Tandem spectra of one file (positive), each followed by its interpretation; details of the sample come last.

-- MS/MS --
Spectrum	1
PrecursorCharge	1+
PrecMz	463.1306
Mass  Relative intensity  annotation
91.058  18  C4H11S+
149.045  11
167.056  15
223.064  55
225.043  62
227.022  17
268.978  5
281.051  12  C16H11NO2S+•
283.030  12  C15H9NO3S+•
285.010  13
297.082  5  C20H10FN2+ (C3H12F2O3S lost)
299.062  100  C16H13NO3S+•
355.070  14  C19H10F3N2O2+ (C4H12OS lost)
359.028  4
-> [M+H-2H2O]+ of C23H25F3N2O5S; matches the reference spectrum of CC1CN(c2ccc(OC(F)(F)F)cc2)CC(C)N1S(=O)(=O)c1cccc2c1CC(C(=O)O)C2. Retention time: 10.9 min.

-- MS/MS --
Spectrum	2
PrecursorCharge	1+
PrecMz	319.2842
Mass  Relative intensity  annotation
85.102  16  C6H13+
89.060  100
107.071  5  C4H11O3+
133.086  18
151.097  31  C6H15O4+ (C12H24 lost)
-> Putatively Triethylene Glycol Monododecyl Ether (C18H38O4, [M+H]+): CCCCCCCCCCCCOCCOCCOCCO The spectrum does not place double bonds or branches. Retention time: 10.9 min.

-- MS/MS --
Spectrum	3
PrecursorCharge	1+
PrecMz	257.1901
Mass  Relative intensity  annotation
95.086  17  C7H11+ (C11H14O lost)
105.070  21  C8H9+ (C10H16O lost)
123.081  23  C8H11O+ (C10H14 lost)
131.086  52  C10H11+ (C8H14O lost)
133.101  36  C10H13+ (C8H12O lost)
135.117  45  C10H15+ (C8H10O lost)
145.101  35  C11H13+ (C7H12O lost)
159.117  16  C12H15+ (C6H10O lost)
161.133  25  C12H17+ (C6H8O lost)
171.117  17  C13H15+ (C5H10O lost)
173.133  100  C13H17+ (C5H8O lost)
201.127  17  C14H17O+ (C4H8 lost)
215.179  26  C16H23+ (C2H2O lost)
257.190  55  C18H25O+ precursor
-> Composition C18H25O+; not identified further. Retention time: 10.7 min.

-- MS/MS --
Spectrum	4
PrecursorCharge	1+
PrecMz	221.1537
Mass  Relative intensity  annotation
83.086  24  C6H11+ (C8H10O2 lost)
107.086  32  C8H11+ (C6H10O2 lost)
109.102  44  C8H13+ (C6H8O2 lost)
111.081  58  C7H11O+ (C7H10O lost)
119.086  29  C9H11+ (C5H10O2 lost)
121.065  26  C8H9O+ (C6H12O lost)
133.101  25  C10H13+ (C4H8O2 lost)
137.096  100  C9H13O+ (C5H8O lost)
151.112  27  C10H15O+ (C4H6O lost)
153.091  28  C9H13O2+ (C5H8 lost)
165.091  35  C10H13O2+ (C4H8 lost)
175.148  37  C13H19+ (CH2O2 lost)
193.159  68  C13H21O+ (CO lost)
221.156  51  C14H21O2+ precursor
-> Composition C14H21O2+; not identified further. Retention time: 10.7 min.

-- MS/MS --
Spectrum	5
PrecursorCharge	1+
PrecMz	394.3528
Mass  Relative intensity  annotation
81.071  5  C6H9+
85.065  5  C5H9O+
85.102  38  C6H13+
89.060  100
95.086  6  C7H11+
107.071  5  C4H11O3+
113.097  9  C7H13O+
133.086  50
149.024  12
151.097  10  C6H15O4+
177.113  11
195.123  83  C8H19O5+ (C13H29N lost)
345.207  6
377.326  57  C21H45O5+ (NH3 lost)
-> Ion C21H48NO5+, likely [M+NH4]+ of C21H44O5; structure open. Class: Organooxygen compounds. Retention time: 10.9 min.
Ranked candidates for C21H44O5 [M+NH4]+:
0.13 2-[2-[2-(2-tridecoxyethoxy)ethoxy]ethoxy]ethanol, CCCCCCCCCCCCCOCCOCCOCCOCCO
0.06 2-[2-[2-(2-tridecan-7-yloxyethoxy)ethoxy]ethoxy]ethanol, CCCCCCC(CCCCCC)OCCOCCOCCOCCO
0.04 CCCCCCCCCCCC(C)OCCOCCOCCOCCO (in silico)
0.77 none of these

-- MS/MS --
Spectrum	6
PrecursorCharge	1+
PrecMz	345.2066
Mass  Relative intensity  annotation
135.044  54  C8H7O2+
161.096  33  C11H13O+ (C10H16O3 lost)
171.117  16  C13H15+ (C8H14O4 lost)
232.142  41
233.144  42
239.180  19  C18H23+ (C3H6O4 lost)
267.174  21  C19H23O+ (C2H6O3 lost)
271.170  17  C18H23O2+ (C3H6O2 lost)
285.149  18  C18H21O3+ (C3H8O lost)
285.185  59  C19H25O2+ (C2H4O2 lost)
288.986  40
289.144  40  C17H21O4+ (C4H8 lost)
313.180  47  C20H25O3+ (CH4O lost)
345.206  100  C21H29O4+ precursor
-> Composition C21H29O4+; not identified further. Retention time: 10.5 min.

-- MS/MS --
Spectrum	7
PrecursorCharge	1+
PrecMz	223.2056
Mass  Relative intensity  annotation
81.071  2  C6H9+ (C9H18O lost)
83.086  3  C6H11+ (C9H16O lost)
91.058  2
93.070  2  C7H9+ (C8H18O lost)
95.086  2  C7H11+ (C8H16O lost)
97.065  3  C6H9O+ (C9H18 lost)
107.086  4  C8H11+ (C7H16O lost)
109.102  2  C8H13+ (C7H14O lost)
111.081  3  C7H11O+ (C8H16 lost)
125.096  17  C8H13O+ (C7H14 lost)
153.127  8  C10H17O+ (C5H10 lost)
207.031  3
209.011  3
223.206  100  C15H27O+ precursor
-> Ion C15H27O+, likely [M+H]+ of C15H26O; structure open. Retention time: 10.8 min.
Ranked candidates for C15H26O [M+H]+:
0.43 3-heptyl-5,5-dimethylcyclohex-2-en-1-one, CCCCCCCC1=CC(=O)CC(C)(C)C1
0.57 none of these

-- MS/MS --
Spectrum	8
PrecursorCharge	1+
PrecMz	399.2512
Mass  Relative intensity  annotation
83.086  28  C6H11+
98.985  25  H4O4P+
101.097  28  C6H13O+
125.000  8  C2H6O4P+
143.011  20  C2H8O5P+
199.073  100  C6H16O5P+
299.162  35  C12H28O6P+ (C6H12O lost)
399.252  5  C18H40O7P+ precursor
-> Neutral formula C18H39O7P ([M+H]+); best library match Tri(butoxyethyl)phosphate, SMILES CCCCOCCOP(=O)(OCCOCCCC)OCCOCCCC. Retention time: 10.4 min.

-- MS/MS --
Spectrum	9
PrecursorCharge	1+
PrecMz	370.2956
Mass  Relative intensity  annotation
85.102  24  C6H13+
89.060  40
93.070  19  C7H9+
95.050  6  C6H7O+
95.086  7  C7H11+
121.065  96  C8H9O+
133.086  25
139.075  16  C8H11O2+
147.081  6  C10H11O+
165.091  71  C10H13O2+
166.076  5
227.128  100  C12H19O4+ (C9H21N lost)
262.071  6
325.331  6
-> Ion C21H40NO4+, likely [M+NH4]+ of C21H36O4; structure open. Class: Phenol ethers. Retention time: 10.7 min.
Ranked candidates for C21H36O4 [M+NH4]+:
0.29 CCCCCCC(C)(C)c1ccc(OCCOCCOCCO)cc1
0.71 none of these

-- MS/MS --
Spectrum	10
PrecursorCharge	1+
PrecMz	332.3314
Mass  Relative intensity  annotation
91.055  42  C7H7+
240.269  28  C16H34N+ (C7H8 lost)
283.170  2
332.332  100  C23H42N+ precursor
-> [M]+ of C23H42N: Benzyl-dimethyl-tetradecylammonium, CCCCCCCCCCCCCC[N+](C)(C)Cc1ccccc1, or an isomer much like it. Class: Benzene and substituted derivatives. Retention time: 10.6 min.
Ranked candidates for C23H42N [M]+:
0.96 Benzyl-dimethyl-tetradecylammonium, CCCCCCCCCCCCCC[N+](C)(C)Cc1ccccc1
0.04 none of these

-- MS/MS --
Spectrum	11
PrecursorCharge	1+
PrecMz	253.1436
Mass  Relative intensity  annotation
83.086  5  C6H11+ (C8H10O4 lost)
115.039  6  C5H7O3+ (C9H14O lost)
137.060  18  C8H9O2+ (C6H12O2 lost)
165.055  11  C9H9O3+ (C5H12O lost)
193.122  100  C12H17O2+ (C2H4O2 lost)
221.117  85  C13H17O3+ (CH4O lost)
253.143  11  C14H21O4+ precursor
-> Ion C14H21O4+, likely [M+H]+ of C14H20O4; structure open. Retention time: 10.5 min.
Ranked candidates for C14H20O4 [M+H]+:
0.09 COC(=O)CCC(=O)C1=C(C)C(=O)CCC1(C)C (in silico)
0.07 COC(=O)C1(C)CC2C(=O)CC1(C)C(=O)C2(C)C
0.84 none of these

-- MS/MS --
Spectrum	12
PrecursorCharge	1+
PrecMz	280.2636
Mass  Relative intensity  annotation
81.071  82  C6H9+ (C12H25NO lost)
83.086  37  C6H11+ (C12H23NO lost)
93.070  26  C7H9+ (C11H25NO lost)
95.086  100  C7H11+ (C11H23NO lost)
97.102  24  C7H13+ (C11H21NO lost)
109.102  60  C8H13+ (C10H21NO lost)
123.117  27  C9H15+ (C9H19NO lost)
133.102  38  C10H13+ (C8H21NO lost)
147.117  26  C11H15+ (C7H19NO lost)
161.133  28
245.227  58  C18H29+ (H2O + NH3 lost)
248.136  28
263.237  56  C18H31O+ (NH3 lost)
280.263  48  C18H34NO+ precursor
-> Composition C18H34NO+; not identified further. Class: Fatty Acyls. Retention time: 10.5 min.

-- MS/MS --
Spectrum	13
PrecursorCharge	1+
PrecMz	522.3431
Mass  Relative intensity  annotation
97.065  9  C6H9O+
121.065  5  C8H9O+
135.117  4  C10H15+
149.060  6  C9H9O2+
153.055  40  C8H9O3+
163.112  16  C11H15O+
167.070  24  C9H11O3+
173.096  4  C12H13O+
179.107  8  C11H15O2+
181.122  100  C11H17O2+
191.107  6  C12H15O2+
209.118  14  C12H17O3+
219.175  21  C15H23O+
237.185  51  C15H25O2+
-> Ion C29H48NO7+, likely [M+NH4]+ of C29H44O7; structure open. Retention time: 10.9 min.

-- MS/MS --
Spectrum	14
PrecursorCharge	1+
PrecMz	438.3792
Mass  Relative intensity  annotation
85.102  20  C6H13+
89.060  100
117.055  21  C5H9O3+
133.086  64
151.097  5  C6H15O4+
177.113  11
239.149  52  C10H23O6+ (C13H29N lost)
249.113  6
421.353  17  C23H49O6+ (NH3 lost)
-> Ion C23H52NO6+, likely [M+NH4]+ of C23H48O6; structure open. Class: Organooxygen compounds. Retention time: 10.9 min.
Ranked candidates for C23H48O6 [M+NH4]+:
0.30 2-[2-[2-[2-(2-tridecoxyethoxy)ethoxy]ethoxy]ethoxy]ethanol, CCCCCCCCCCCCCOCCOCCOCCOCCOCCO
0.70 none of these

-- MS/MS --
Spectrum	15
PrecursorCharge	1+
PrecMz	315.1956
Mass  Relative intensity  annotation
100.076  4
203.070  49  C12H11O3+ (C8H16 lost)
255.175  4  C18H23O+ (C2H4O2 lost)
259.133  80  C16H19O3+ (C4H8 lost)
283.169  4  C19H23O2+ (CH4O lost)
315.196  100  C20H27O3+ precursor
-> Composition C20H27O3+; not identified further. Retention time: 10.5 min.

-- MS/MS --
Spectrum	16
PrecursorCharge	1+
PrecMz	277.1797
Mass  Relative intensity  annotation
137.060  9  C8H9O2+ (C9H16O lost)
161.096  69  C11H13O+ (C6H12O2 lost)
163.075  6  C10H11O2+ (C7H14O lost)
165.055  39  C9H9O3+ (C8H16 lost)
175.112  21  C12H15O+ (C5H10O2 lost)
179.107  16  C11H15O2+ (C6H10O lost)
193.122  7  C12H17O2+ (C5H8O lost)
203.107  51  C13H15O2+ (C4H10O lost)
219.138  6  C14H19O2+ (C3H6O lost)
221.117  100  C13H17O3+ (C4H8 lost)
277.180  40  C17H25O3+ precursor
-> Composition C17H25O3+; not identified further. Retention time: 10.4 min.
Ranked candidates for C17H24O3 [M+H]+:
0.10 CC(C)(C)C1=CC(=CC(=O)CO)C=C(C(C)(C)C)C1=O
0.90 none of these

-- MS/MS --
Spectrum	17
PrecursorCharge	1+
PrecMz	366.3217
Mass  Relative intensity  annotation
85.102  17  C6H13+
89.060  100
107.071  6  C4H11O3+
133.086  45
151.097  7  C6H15O4+
177.112  11
195.123  46  C8H19O5+ (C11H25N lost)
349.295  41  C19H41O5+ (NH3 lost)
-> Ion C19H44NO5+, likely [M+NH4]+ of C19H40O5; structure open. Class: Organooxygen compounds. Retention time: 10.6 min.
Ranked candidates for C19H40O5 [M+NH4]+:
0.49 2-[2-[2-(2-undecoxyethoxy)ethoxy]ethoxy]ethanol, CCCCCCCCCCCOCCOCCOCCOCCO
0.51 none of these

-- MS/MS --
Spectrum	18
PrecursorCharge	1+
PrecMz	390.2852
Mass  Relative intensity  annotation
83.050  20  C5H7O+
101.060  26  C5H9O2+
111.045  100  C6H7O2+
115.076  51  C6H11O2+
121.102  22  C9H13+
129.055  68  C6H9O3+
139.112  68  C9H15O+
143.070  68  C7H11O3+
161.081  79  C7H13O4+
163.148  21  C12H19+
171.138  55  C10H19O2+
181.159  23  C12H21O+
193.122  27  C12H17O2+ (C8H23NO4 lost)
225.148  17
-> Ion C20H40NO6+, likely [M+NH4]+ of C20H36O6; structure open. Retention time: 10.8 min.

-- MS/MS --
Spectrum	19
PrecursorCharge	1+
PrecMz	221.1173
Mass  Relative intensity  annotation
133.102  5  C10H13+ (C3H4O3 lost)
137.060  20  C8H9O2+ (C5H8O lost)
161.096  100  C11H13O+ (C2H4O2 lost)
165.055  89  C9H9O3+ (C4H8 lost)
175.112  25  C12H15O+ (CH2O2 lost)
179.107  66  C11H15O2+ (C2H2O lost)
193.122  9  C12H17O2+ (CO lost)
203.107  20  C13H15O2+ (H2O lost)
221.117  92  C13H17O3+ precursor
-> Composition C13H17O3+; not identified further. Retention time: 10.4 min.

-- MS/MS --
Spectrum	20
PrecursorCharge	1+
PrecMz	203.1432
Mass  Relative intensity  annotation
119.086  3  C9H11+ (C5H8O lost)
143.086  1  C11H11+ (C3H8O lost)
157.101  6  C12H13+ (C2H6O lost)
161.096  9  C11H13O+ (C3H6 lost)
161.133  3  C12H17+ (C2H2O lost)
170.109  13  C13H14+•
175.112  2  C12H15O+ (C2H4 lost)
185.133  30  C14H17+ (H2O lost)
203.143  100  C14H19O+ precursor
-> Composition C14H19O+; not identified further. Retention time: 10.4 min.

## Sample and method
Source given for the study: environmental samples
Mass spectrometer: Q Exactive
Sample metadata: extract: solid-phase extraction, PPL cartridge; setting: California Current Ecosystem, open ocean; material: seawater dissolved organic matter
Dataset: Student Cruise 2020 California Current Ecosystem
